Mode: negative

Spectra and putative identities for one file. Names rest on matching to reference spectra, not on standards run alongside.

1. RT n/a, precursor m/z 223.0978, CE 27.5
strong (>30%): 135.118 [C10H15- loss of C2O4] 179.108 [C11H15O2- loss of CO2]
medium (5-30%): 59.014 [C2H3O2-] 61.988 121.029 [C7H5O2-] 149.010 193.014 205.086 205.123 208.038 223.098 [C12H15O4- precursor]
weak (<5%): 136.122
ID: C12H15O4-; most likely C12H16O4 as [M-H]-. No structure assigned. Confidence 0.96.

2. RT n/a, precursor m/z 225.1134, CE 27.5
strong (>30%): 207.103 [C12H15O3- loss of H2O] 225.113 [C12H17O4- precursor]
medium (5-30%): 59.014 [C2H3O2-] 83.014 [C4H3O2-] 95.050 [C6H7O-] 97.066 [C6H9O-] 109.030 [C6H5O2-] 109.066 [C7H9O-] 110.037 [C6H6O2-•] 163.113 [C11H15O- loss of CH2O3] 181.123 [C11H17O2- loss of CO2] 189.092 [C12H13O2- loss of 2 H2O]
weak (<5%): 69.035 [C4H5O-] 71.014 [C3H3O2-] 71.050 [C4H7O-] 73.029 [C3H5O2-] 83.050 [C5H7O-] 88.040 93.034 [C6H5O-] 95.014 [C5H3O2-] 97.029 [C5H5O2-] 99.045 [C5H7O2-] 106.043 107.050 [C7H7O-] 111.045 [C6H7O2-] 113.061 [C6H9O2-] 123.082 [C8H11O-] 125.061 [C7H9O2-] 135.082 [C9H11O- loss of C3H6O3] 151.077 [C9H11O2- loss of C3H6O2] 153.128 [C10H17O- loss of C2O3] 161.097 [C11H13O- loss of CH2O2 + H2O] 169.123 [C10H17O2- loss of C2O2] 179.108 [C11H15O2- loss of CH2O2] 181.087 [C10H13O3- loss of C2H4O] 197.118 [C11H17O3- loss of CO]
ID: Ion formula C12H17O4-; adduct and structure open. Confidence 1.00.

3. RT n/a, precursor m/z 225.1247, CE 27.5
strong (>30%): 181.135 [C10H17N2O- loss of CO2]
medium (5-30%): 61.988 74.025 [C2H4NO2-] 111.057 [C5H7N2O-] 124.113 [C8H14N-] 178.834 225.125 [C11H17N2O3- precursor]
weak (<5%): 59.014 [C2H3O2-] 153.139 [C9H17N2- loss of C2O3]
ID: C11H17N2O3-; most likely C11H18N2O3 as [M-H]-. No structure assigned. Likely class: Carboxylic acids and derivatives. Confidence 0.99.

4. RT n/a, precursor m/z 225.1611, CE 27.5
strong (>30%): 83.050 [C5H7O-] 225.161 [C12H21N2O2- precursor]
medium (5-30%): 81.035 [C5H5O-] 207.151 [C12H19N2O- loss of H2O]
weak (<5%): 125.072 [C6H9N2O-]
ID: C12H21N2O2-; most likely C12H22N2O2 as [M-H]-. No structure assigned. Confidence 0.99.

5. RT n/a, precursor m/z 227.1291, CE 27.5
strong (>30%): 209.118 [C12H17O3- loss of H2O] 227.129 [C12H19O4- precursor]
medium (5-30%): 83.050 163.113 [C11H15O- loss of CH2O2 + H2O] 165.128 [C11H17O- loss of CH2O3] 199.134 [C11H19O3- loss of CO]
ID: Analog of 4-Oxododecanedioic acid (O=C(O)CCCCCCCC(=O)CCC(=O)O); mass difference -15.9949, -O. So [M-H]- of C12H20O4. The link is tentative.

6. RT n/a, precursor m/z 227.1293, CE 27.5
strong (>30%): 183.139 [C11H19O2- loss of CO2]
medium (5-30%): 165.129 [C11H17O- loss of CH2O3] 227.129 [C12H19O4- precursor]
ID: Ion formula C12H19O4-; adduct and structure open. Confidence 1.00.

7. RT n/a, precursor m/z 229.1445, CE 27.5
strong (>30%): 229.145 [C12H21O4- precursor]
medium (5-30%): 211.134 [C12H19O3- loss of H2O]
weak (<5%): 57.035 [C3H5O-] 69.072 [C5H9-] 69.076 83.050 [C5H7O-] 85.029 [C4H5O2-] 125.097 [C8H13O-] 127.113 [C8H15O-] 130.066 155.144 [C10H19O- loss of C2H2O3] 165.129 [C11H17O- loss of CH2O2 + H2O] 167.144 [C11H19O- loss of CH2O3] 171.103 [C9H15O3- loss of C3H6O] 183.139 [C11H19O2- loss of CH2O2] 185.071 193.124 [C12H17O2- loss of 2 H2O] 209.118
ID: Ion formula C12H21O4-; adduct and structure open. Confidence 1.00.

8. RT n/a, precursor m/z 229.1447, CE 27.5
strong (>30%): 167.144 [C11H19O- loss of CH2O3] 211.134 [C12H19O3- loss of H2O] 229.145 [C12H21O4- precursor]
weak (<5%): 153.129 197.119 215.129
ID: C12H22O4, seen as [M-H]-. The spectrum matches Dodecanedioic acid, O=C(O)CCCCCCCCCCC(=O)O (MSI level 2). Branching and double-bond position are not determined by this spectrum.

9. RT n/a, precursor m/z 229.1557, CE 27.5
strong (>30%): 130.087 [C6H12NO2- loss of C5H9NO] 185.166 [C10H21N2O- loss of CO2] 229.156 [C11H21N2O3- precursor]
medium (5-30%): 115.088 [C5H11N2O-]
weak (<5%): 69.098 69.102 114.093 [C6H12NO-]
ID: C11H21N2O3-; most likely C11H22N2O3 as [M-H]-. No structure assigned. Likely class: Carboxylic acids and derivatives. Confidence 0.99.
Ranked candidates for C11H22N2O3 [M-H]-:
Valylleucine, CC(C)CC(NC(=O)C(N)C(C)C)C(=O)O 19%
ValylIsoleucine, CCC(C)C(NC(=O)C(N)C(C)C)C(=O)O 10%
other 71%

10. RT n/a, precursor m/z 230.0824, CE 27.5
strong (>30%): 148.041 [C8H6NO2- loss of C5H6O] 172.077 [C11H10NO- loss of C2H2O2] 200.072 [C12H10NO2- loss of CH2O] 212.072 [C13H10NO2- loss of H2O] 230.082 [C13H12NO3- precursor]
medium (5-30%): 81.035 [C5H5O-] 132.046 [C8H6NO- loss of C5H6O2] 136.041 [C7H6NO2- loss of C6H6O] 149.048 [C8H7NO2-•] 150.056 [C8H8NO2- loss of C5H4O] 157.053 161.061 [C10H9O2- loss of C3H3NO] 169.053 174.093 [C11H12NO- loss of C2O2] 182.061 [C12H8NO- loss of CH4O2] 184.077 [C12H10NO- loss of CH2O2] 197.048 [C12H7NO2-•] 202.088 [C12H12NO2- loss of CO] 210.056 211.065
weak (<5%): 124.041 [C6H6NO2-] 156.082 [C11H10N- loss of C2H2O3]
ID: Ion formula C13H12NO3-; adduct and structure open. Confidence 1.00.

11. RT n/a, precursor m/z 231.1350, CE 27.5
strong (>30%): 130.087 [C6H12NO2-] 187.109 [C8H15N2O3- loss of C2H4O]
medium (5-30%): 59.014 [C2H3O2-] 72.993 [C2HO3-] 73.041 [C2H5N2O-] 131.083 [C5H11N2O2-] 143.119 [C7H15N2O- loss of C3H4O3] 164.072 [C9H10NO2- loss of CH9NO2] 231.135 [C10H19N2O4- precursor]
weak (<5%): 147.045 188.972
ID: C10H19N2O4-; most likely C10H20N2O4 as [M-H]-. No structure assigned. Confidence 0.97.
Ranked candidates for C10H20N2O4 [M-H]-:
Threonylleucine, CC(C)CC(NC(=O)C(N)C(C)O)C(=O)O 30%
Thr-Ile, CCC(C)C(NC(=O)C(N)C(C)O)C(=O)O 20%
other 50%

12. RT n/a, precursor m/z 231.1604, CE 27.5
strong (>30%): 231.160 [C12H23O4- precursor]
medium (5-30%): 213.150 [C12H21O3- loss of H2O]
weak (<5%): 57.035 [C3H5O-] 59.014 [C2H3O2-] 125.097 [C8H13O-] 127.113 [C8H15O-] 155.144 [C10H19O- loss of C2H4O3] 171.103 [C9H15O3- loss of C3H8O] 183.139 [C11H19O2- loss of CH4O2] 185.155 [C11H21O2- loss of CH2O2] 195.139 [C12H19O2- loss of 2 H2O] 229.145
ID: Ion formula C12H23O4-; adduct and structure open. Confidence 1.00.

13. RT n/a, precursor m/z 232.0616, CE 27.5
strong (>30%): 133.030 [C8H5O2- loss of C4H5NO2] 161.025 [C9H5O3- loss of C3H5NO]
medium (5-30%): 59.014 [C2H3O2-] 69.038 134.037 137.025 [C7H5O3- loss of C5H5NO] 178.027 232.062 [C12H10NO4- precursor]
ID: C12H10NO4-; most likely C12H11NO4 as [M-H]-. No structure assigned. Confidence 0.99.
Ranked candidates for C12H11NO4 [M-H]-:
CC(C#N)OC(=O)C=Cc1ccc(O)c(O)c1 (in silico) 21%
N#CCCOC(=O)C=Cc1ccc(O)c(O)c1 (in silico) 3%
other 76%

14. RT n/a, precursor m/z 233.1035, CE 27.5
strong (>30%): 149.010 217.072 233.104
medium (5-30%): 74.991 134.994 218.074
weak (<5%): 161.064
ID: No confident match or formula.

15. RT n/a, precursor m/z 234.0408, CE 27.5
strong (>30%): 234.041 [C11H8NO5- precursor]
medium (5-30%): 147.033 [C8H5NO2-•] 160.040 [C9H6NO2- loss of C2H2O3] 175.028 [C9H5NO3-•] 176.036 [C9H6NO3- loss of C2H2O2]
weak (<5%): 59.014 [C2H3O2-] 65.998 [C3NO-] 87.020 108.022 109.030 [C6H5O2-] 120.045 [C7H6NO-] 132.009 135.009 144.046 [C9H6NO- loss of C2H2O4] 145.030 [C9H5O2- loss of C2H3NO3] 148.016 148.040 [C8H6NO2- loss of C3H2O3] 149.011 150.020 [C7H4NO3- loss of C4H4O2] 159.032 162.020 162.056 [C9H8NO2- loss of C2O3] 172.041 [C10H6NO2- loss of CH2O3] 178.050 [C9H8NO3- loss of C2O2] 188.036 [C10H6NO3- loss of CH2O2] 190.015 190.051 [C10H8NO3- loss of CO2] 204.030 [C10H6NO4- loss of CH2O] 206.046 [C10H8NO4- loss of CO] 217.037
ID: Ion formula C11H8NO5-; adduct and structure open. Confidence 1.00.

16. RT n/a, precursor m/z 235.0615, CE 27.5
strong (>30%): 107.050 [C7H7O-] 163.077 [C10H11O2- loss of C2O3]
medium (5-30%): 91.055 [C7H7-] 111.009 [C5H3O3-] 121.030 [C7H5O2-] 121.066 [C8H9O-] 135.045 [C8H7O2-] 147.082 [C10H11O- loss of C2O4] 191.072 [C11H11O3- loss of CO2] 235.061 [C12H11O5- precursor]
ID: C12H11O5-; most likely C12H12O5 as [M-H]-. No structure assigned. Confidence 0.95.
Ranked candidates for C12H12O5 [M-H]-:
O=C1OC(=O)C23C4CCC(O4)C12C1CCC3O1 21%
CC=C1OC(=O)C2CC3C(=O)OC(=O)C3CC12 8%
CCC(=CC=CC1=C(C)C(=O)OC1=O)C(=O)O 3%
other 68%

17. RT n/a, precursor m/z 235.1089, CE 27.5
strong (>30%): 87.056 [C3H7N2O-] 235.109 [C12H15N2O3- precursor]
medium (5-30%): 147.045 [C9H7O2- (*C(Cc1ccccc1)C(=O)O)] 164.072 [C9H10NO2- (*NC(Cc1ccccc1)C(=O)O)]
weak (<5%): 91.055 [C7H7- (*Cc1ccccc1)] 191.119 [C11H15N2O- loss of CO2]
ID: [M-H]-, C12H16N2O3, CC(N)C(=O)NC(Cc1ccccc1)C(=O)O, Ala-phe [level 2]

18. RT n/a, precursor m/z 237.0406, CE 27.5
strong (>30%): 121.030 [C7H5O2-] 177.020 [C9H5O4- loss of C2H4O2]
medium (5-30%): 89.040 [C7H5-] 93.035 [C6H5O-] 105.035 [C7H5O-] 133.030 [C8H5O2-] 149.025 [C8H5O3- loss of C3H4O3]
weak (<5%): 78.959 132.022
ID: Ion formula C11H9O6-; adduct and structure open. Likely class: Coumarins and derivatives. Confidence 1.00.
